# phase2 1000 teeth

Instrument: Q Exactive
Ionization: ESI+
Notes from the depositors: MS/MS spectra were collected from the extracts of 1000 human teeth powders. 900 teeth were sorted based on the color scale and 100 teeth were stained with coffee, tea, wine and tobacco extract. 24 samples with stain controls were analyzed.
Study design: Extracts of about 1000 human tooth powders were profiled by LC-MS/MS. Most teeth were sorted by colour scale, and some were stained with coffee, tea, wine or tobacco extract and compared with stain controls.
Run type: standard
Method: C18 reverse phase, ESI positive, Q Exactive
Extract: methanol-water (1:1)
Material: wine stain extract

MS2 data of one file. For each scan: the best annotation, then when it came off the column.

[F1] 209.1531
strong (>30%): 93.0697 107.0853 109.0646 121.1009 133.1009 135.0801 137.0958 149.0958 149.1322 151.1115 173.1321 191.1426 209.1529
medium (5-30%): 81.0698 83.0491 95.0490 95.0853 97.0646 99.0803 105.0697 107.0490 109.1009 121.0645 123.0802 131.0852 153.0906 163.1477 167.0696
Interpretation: Ion formula C13H21O2+; adduct and structure open. (p = 1.00). tR 2.3 min.
Assigned peaks: 209.1529 C13H21O2+ precursor; 191.1426 C13H19O+; 173.1321 C13H17+; 163.1477 C12H19+; 153.0906 C9H13O2+; 151.1115 C10H15O+; 149.1322 C11H17+; 149.0958 C10H13O+; 137.0958 C9H13O+; 135.0801 C9H11O+; 133.1009 C10H13+; 131.0852 C10H11+; 123.0802 C8H11O+; 121.1009 C9H13+; 121.0645 C8H9O+; 109.1009 C8H13+; 109.0646 C7H9O+; 107.0853 C8H11+; 107.0490 C7H7O+; 105.0697 C8H9+; 99.0803 C6H11O+; 97.0646 C6H9O+; 95.0853 C7H11+; 95.0490 C6H7O+; 93.0697 C7H9+; 83.0491 C5H7O+; 81.0698 C6H9+

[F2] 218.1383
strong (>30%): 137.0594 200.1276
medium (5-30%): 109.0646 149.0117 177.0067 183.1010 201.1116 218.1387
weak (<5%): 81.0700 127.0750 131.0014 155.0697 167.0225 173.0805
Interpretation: Ion formula C10H20NO4+; adduct and structure open. (p = 0.99). tR 2.7 min.
Assigned peaks: 218.1387 C10H20NO4+ precursor; 201.1116 C10H17O4+; 200.1276 C10H18NO3+; 183.1010 C10H15O3+; 173.0805 C8H13O4+; 155.0697 C8H11O3+; 137.0594 C8H9O2+; 109.0646 C7H9O+; 81.0700 C6H9+

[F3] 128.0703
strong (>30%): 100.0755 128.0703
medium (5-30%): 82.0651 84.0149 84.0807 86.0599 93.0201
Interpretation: Ion formula C6H10NO2+; adduct and structure open. (p = 1.00). tR 2.7 min.
Assigned peaks: 128.0703 C6H10NO2+ precursor; 100.0755 C5H10NO+; 86.0599 C4H8NO+; 84.0807 C5H10N+; 82.0651 C5H8N+

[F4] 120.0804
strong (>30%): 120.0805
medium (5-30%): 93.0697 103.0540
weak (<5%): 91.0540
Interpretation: Ion formula C8H10N+; adduct and structure open. (p = 1.00). tR 2.0 min.
Assigned peaks: 120.0805 C8H10N+ precursor; 103.0540 C8H7+; 93.0697 C7H9+; 91.0540 C7H7+

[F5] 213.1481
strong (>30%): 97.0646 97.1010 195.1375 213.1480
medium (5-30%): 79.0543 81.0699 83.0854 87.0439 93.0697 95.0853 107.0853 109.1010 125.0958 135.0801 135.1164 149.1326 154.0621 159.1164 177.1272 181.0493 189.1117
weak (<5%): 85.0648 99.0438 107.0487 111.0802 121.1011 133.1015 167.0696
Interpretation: Ion formula C12H21O3+; adduct and structure open. (p = 1.00). tR 2.7 min.
Assigned peaks: 213.1480 C12H21O3+ precursor; 195.1375 C12H19O2+; 177.1272 C12H17O+; 159.1164 C12H15+; 149.1326 C11H17+; 135.1164 C10H15+; 135.0801 C9H11O+; 133.1015 C10H13+; 125.0958 C8H13O+; 121.1011 C9H13+; 111.0802 C7H11O+; 109.1010 C8H13+; 107.0853 C8H11+; 107.0487 C7H7O+; 99.0438 C5H7O2+; 97.1010 C7H13+; 97.0646 C6H9O+; 95.0853 C7H11+; 93.0697 C7H9+; 87.0439 C4H7O2+; 85.0648 C5H9O+; 83.0854 C6H11+; 81.0699 C6H9+; 79.0543 C6H7+

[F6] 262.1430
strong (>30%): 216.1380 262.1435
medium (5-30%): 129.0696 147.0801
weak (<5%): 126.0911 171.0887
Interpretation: Ion C15H20NO3+, likely [M+H]+ of C15H19NO3; structure open. Likely class: Carboxylic acids and derivatives. (p = 0.99). tR 1.9 min.
Assigned peaks: 262.1435 C15H20NO3+ precursor; 216.1380 C14H18NO+; 147.0801 C10H11O+; 129.0696 C10H9+; 126.0911 C7H12NO+

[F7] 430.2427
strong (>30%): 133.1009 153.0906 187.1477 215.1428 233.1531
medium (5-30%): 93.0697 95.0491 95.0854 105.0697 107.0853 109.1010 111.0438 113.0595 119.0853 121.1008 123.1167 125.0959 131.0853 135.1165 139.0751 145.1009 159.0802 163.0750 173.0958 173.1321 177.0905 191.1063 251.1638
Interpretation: Ion C21H36NO8+, likely [M+NH4]+ of C21H32O8; structure open. Likely class: Prenol lipids. (p = 1.00). tR 2.6 min.
Assigned peaks: 251.1638 C15H23O3+; 233.1531 C15H21O2+; 215.1428 C15H19O+; 191.1063 C12H15O2+; 187.1477 C14H19+; 177.0905 C11H13O2+; 173.1321 C13H17+; 173.0958 C12H13O+; 163.0750 C10H11O2+; 159.0802 C11H11O+; 153.0906 C9H13O2+; 145.1009 C11H13+; 139.0751 C8H11O2+; 135.1165 C10H15+; 133.1009 C10H13+; 131.0853 C10H11+; 125.0959 C8H13O+; 123.1167 C9H15+; 121.1008 C9H13+; 119.0853 C9H11+; 113.0595 C6H9O2+; 111.0438 C6H7O2+; 109.1010 C8H13+; 107.0853 C8H11+; 105.0697 C8H9+; 95.0854 C7H11+; 95.0491 C6H7O+; 93.0697 C7H9+

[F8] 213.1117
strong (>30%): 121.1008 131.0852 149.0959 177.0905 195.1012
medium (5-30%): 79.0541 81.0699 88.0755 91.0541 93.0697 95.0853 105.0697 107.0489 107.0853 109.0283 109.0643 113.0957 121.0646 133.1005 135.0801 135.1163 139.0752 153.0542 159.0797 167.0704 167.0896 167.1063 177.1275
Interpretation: Ion formula C11H17O4+; adduct and structure open. (p = 1.00). tR 2.3 min.
Assigned peaks: 195.1012 C11H15O3+; 177.0905 C11H13O2+; 167.1063 C10H15O2+; 167.0704 C9H11O3+; 159.0797 C11H11O+; 153.0542 C8H9O3+; 149.0959 C10H13O+; 139.0752 C8H11O2+; 135.1163 C10H15+; 135.0801 C9H11O+; 133.1005 C10H13+; 131.0852 C10H11+; 121.1008 C9H13+; 121.0646 C8H9O+; 113.0957 C7H13O+; 109.0643 C7H9O+; 109.0283 C6H5O2+; 107.0853 C8H11+; 107.0489 C7H7O+; 105.0697 C8H9+; 95.0853 C7H11+; 93.0697 C7H9+; 91.0541 C7H7+; 81.0699 C6H9+; 79.0541 C6H7+

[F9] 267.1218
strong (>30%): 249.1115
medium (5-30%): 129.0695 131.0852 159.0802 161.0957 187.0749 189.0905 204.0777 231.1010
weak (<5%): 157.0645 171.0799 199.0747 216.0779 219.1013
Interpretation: Ion C14H19O5+, likely [M+H]+ of C14H18O5; structure open. (p = 0.92). tR 2.4 min.
Assigned peaks: 249.1115 C14H17O4+; 231.1010 C14H15O3+; 219.1013 C13H15O3+; 189.0905 C12H13O2+; 187.0749 C12H11O2+; 171.0799 C12H11O+; 161.0957 C11H13O+; 159.0802 C11H11O+; 157.0645 C11H9O+; 131.0852 C10H11+; 129.0695 C10H9+

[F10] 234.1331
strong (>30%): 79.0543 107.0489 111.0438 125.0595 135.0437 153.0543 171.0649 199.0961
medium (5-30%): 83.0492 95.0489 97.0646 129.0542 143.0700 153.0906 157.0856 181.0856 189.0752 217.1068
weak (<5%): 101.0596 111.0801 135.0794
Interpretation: Ion C10H20NO5+, likely [M+NH4]+ of C10H16O5; structure open. (p = 0.98). tR 2.1 min.
Assigned peaks: 217.1068 C10H17O5+; 199.0961 C10H15O4+; 189.0752 C8H13O5+; 181.0856 C10H13O3+; 171.0649 C8H11O4+; 157.0856 C8H13O3+; 153.0906 C9H13O2+; 153.0543 C8H9O3+; 143.0700 C7H11O3+; 135.0437 C8H7O2+; 129.0542 C6H9O3+; 125.0595 C7H9O2+; 111.0438 C6H7O2+; 107.0489 C7H7O+; 101.0596 C5H9O2+; 97.0646 C6H9O+; 95.0489 C6H7O+; 83.0492 C5H7O+; 79.0543 C6H7+

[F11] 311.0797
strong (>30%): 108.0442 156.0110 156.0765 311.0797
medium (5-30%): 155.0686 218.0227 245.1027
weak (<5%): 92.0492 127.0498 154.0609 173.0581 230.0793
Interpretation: [M+H]+, C12H14N4O4S, COc1cc(NS(=O)(=O)c2ccc(N)cc2)nc(OC)n1, Sulfadimethoxine [level 2] Stereochemistry is not determined. (Benzenoids / Benzene and substituted derivatives). tR 2.9 min.
Assigned peaks: 311.0797 C12H15N4O4S+ precursor; 245.1027 C12H13N4O2+; 218.0227 C6H8N3O4S+ (piece *S(=O)(=O)Nc1cc(OC)nc(OC)n1); 156.0765 C6H10N3O2+ (piece *Nc1cc(OC)nc(OC)n1); 156.0110 C6H6NO2S+ (piece *S(=O)(=O)c1ccc(N)cc1); 154.0609 C6H8N3O2+ (piece *Nc1cc(OC)nc(OC)n1); 127.0498 C5H7N2O2+; 108.0442 C6H6NO+; 92.0492 C6H6N+ (piece *c1ccc(N)cc1)

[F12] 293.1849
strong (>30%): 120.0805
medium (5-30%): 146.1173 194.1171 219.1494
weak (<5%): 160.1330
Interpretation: Ion C16H25N2O3+, likely [M+H]+ of C16H24N2O3; structure open. Likely class: Carboxylic acids and derivatives. (p = 0.96). tR 2.6 min.
Chance of each structure for C16H24N2O3 [M+H]+: COC(=O)C(CC(C)C)NC(=O)C(N)Cc1ccccc1: 46%; COC(=O)C(Cc1ccccc1)NC(=O)C(N)CC(C)C: 7%; CCC(C)C(NC(=O)C(N)Cc1ccccc1)C(=O)OC (in silico): 3%; none of these: 44%
Assigned peaks: 219.1494 C13H19N2O+; 194.1171 C11H16NO2+; 146.1173 C7H16NO2+; 120.0805 C8H10N+

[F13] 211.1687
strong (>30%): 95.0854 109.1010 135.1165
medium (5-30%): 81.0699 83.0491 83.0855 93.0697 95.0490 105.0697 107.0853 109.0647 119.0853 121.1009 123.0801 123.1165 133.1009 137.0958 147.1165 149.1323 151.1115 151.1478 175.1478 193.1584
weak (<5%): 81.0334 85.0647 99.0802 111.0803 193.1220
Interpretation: Ion formula C13H23O2+; adduct and structure open. (p = 1.00). tR 2.5 min.
Assigned peaks: 193.1584 C13H21O+; 175.1478 C13H19+; 151.1478 C11H19+; 151.1115 C10H15O+; 149.1323 C11H17+; 147.1165 C11H15+; 137.0958 C9H13O+; 135.1165 C10H15+; 133.1009 C10H13+; 123.1165 C9H15+; 123.0801 C8H11O+; 121.1009 C9H13+; 111.0803 C7H11O+; 109.1010 C8H13+; 109.0647 C7H9O+; 107.0853 C8H11+; 105.0697 C8H9+; 99.0802 C6H11O+; 95.0854 C7H11+; 95.0490 C6H7O+; 93.0697 C7H9+; 85.0647 C5H9O+; 83.0855 C6H11+; 83.0491 C5H7O+; 81.0699 C6H9+; 81.0334 C5H5O+

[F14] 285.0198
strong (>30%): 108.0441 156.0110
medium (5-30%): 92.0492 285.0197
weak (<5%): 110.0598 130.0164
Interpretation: Putatively Sulfachloropyridazine (C10H9ClN4O2S, [M+H]+): Nc1ccc(S(=O)(=O)Nc2ccc(Cl)nn2)cc1. Class: Benzene and substituted derivatives. tR 2.3 min.
Assigned peaks: 285.0197 C10H10ClN4O2S+ precursor; 156.0110 C6H6NO2S+ (piece *S(=O)(=O)c1ccc(N)cc1); 130.0164 C4H5ClN3+ (piece *Nc1ccc(Cl)nn1); 110.0598 C6H8NO+; 108.0441 C6H6NO+; 92.0492 C6H6N+ (piece *c1ccc(N)cc1)

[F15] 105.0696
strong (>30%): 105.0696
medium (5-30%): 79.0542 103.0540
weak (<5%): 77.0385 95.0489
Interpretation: Ion formula C8H9+; adduct and structure open. (p = 1.00). tR 2.4 min.
Assigned peaks: 105.0696 C8H9+ precursor; 79.0542 C6H7+

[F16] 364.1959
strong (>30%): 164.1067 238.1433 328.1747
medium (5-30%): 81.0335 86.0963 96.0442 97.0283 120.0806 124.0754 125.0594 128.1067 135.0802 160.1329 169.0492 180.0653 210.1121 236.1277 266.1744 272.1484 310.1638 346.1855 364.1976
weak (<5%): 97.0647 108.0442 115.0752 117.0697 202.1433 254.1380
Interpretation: Ion formula probably C16H30NO8+. (p = 0.77). tR 2.4 min.
Assigned peaks: 364.1976 C16H30NO8+ precursor; 346.1855 C16H28NO7+; 328.1747 C16H26NO6+; 310.1638 C16H24NO5+; 272.1484 C13H22NO5+; 266.1744 C15H24NO3+; 254.1380 C13H20NO4+; 238.1433 C13H20NO3+; 236.1277 C13H18NO3+; 202.1433 C10H20NO3+; 180.0653 C9H10NO3+; 169.0492 C8H9O4+; 164.1067 C10H14NO+; 160.1329 C8H18NO2+; 135.0802 C9H11O+; 128.1067 C7H14NO+; 125.0594 C7H9O2+; 124.0754 C7H10NO+; 120.0806 C8H10N+; 115.0752 C6H11O2+; 108.0442 C6H6NO+; 97.0283 C5H5O2+; 96.0442 C5H6NO+; 86.0963 C5H12N+; 81.0335 C5H5O+

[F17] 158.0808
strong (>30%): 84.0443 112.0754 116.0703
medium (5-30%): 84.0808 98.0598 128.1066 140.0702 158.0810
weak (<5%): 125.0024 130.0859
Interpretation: Ion formula C7H12NO3+; adduct and structure open. Likely class: Carboxylic acids and derivatives. (p = 1.00). tR 2.7 min.
Chance of each structure: 2-(ethylamino)pentanedioic acid, CCNC(CCC(=O)O)C(=O)O as [M+H-H2O]+: 10%; 1-ethyl-5-oxopyrrolidine-2-carboxylic acid, CCN1C(=O)CCC1C(=O)O as [M+H]+: 6%; none of these: 84%
Assigned peaks: 158.0810 C7H12NO3+ precursor; 140.0702 C7H10NO2+; 130.0859 C6H12NO2+; 116.0703 C5H10NO2+; 112.0754 C6H10NO+; 98.0598 C5H8NO+; 84.0808 C5H10N+; 84.0443 C4H6NO+

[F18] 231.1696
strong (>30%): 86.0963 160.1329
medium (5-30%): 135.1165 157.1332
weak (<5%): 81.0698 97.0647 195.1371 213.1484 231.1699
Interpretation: Ion C11H23N2O3+, likely [M+H]+ of C11H22N2O3; structure open. Likely class: Carboxylic acids and derivatives. (p = 0.97). tR 2.1 min.
Chance of each structure for C11H22N2O3 [M+H]+: CCOC(=O)C(CC(C)C)NC(=O)C(C)N: 30%; ethyl 2-[[(2S)-2-aminopropanoyl]amino]-3-methylpentanoate, CCOC(=O)C(NC(=O)C(C)N)C(C)CC: 15%; none of these: 55%
Assigned peaks: 231.1699 C11H23N2O3+ precursor; 160.1329 C8H18NO2+; 157.1332 C8H17N2O+; 135.1165 C10H15+; 86.0963 C5H12N+; 81.0698 C6H9+

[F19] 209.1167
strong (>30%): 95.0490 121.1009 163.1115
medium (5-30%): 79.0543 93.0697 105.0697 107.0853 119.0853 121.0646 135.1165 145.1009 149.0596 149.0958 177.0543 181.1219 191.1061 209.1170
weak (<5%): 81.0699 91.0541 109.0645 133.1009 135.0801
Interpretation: Ion formula C12H17O3+; adduct and structure open. (p = 1.00). tR 2.5 min.
Assigned peaks: 209.1170 C12H17O3+ precursor; 191.1061 C12H15O2+; 181.1219 C11H17O2+; 163.1115 C11H15O+; 149.0958 C10H13O+; 149.0596 C9H9O2+; 145.1009 C11H13+; 135.1165 C10H15+; 135.0801 C9H11O+; 121.1009 C9H13+; 121.0646 C8H9O+; 119.0853 C9H11+; 109.0645 C7H9O+; 107.0853 C8H11+; 105.0697 C8H9+; 95.0490 C6H7O+; 93.0697 C7H9+; 81.0699 C6H9+; 79.0543 C6H7+
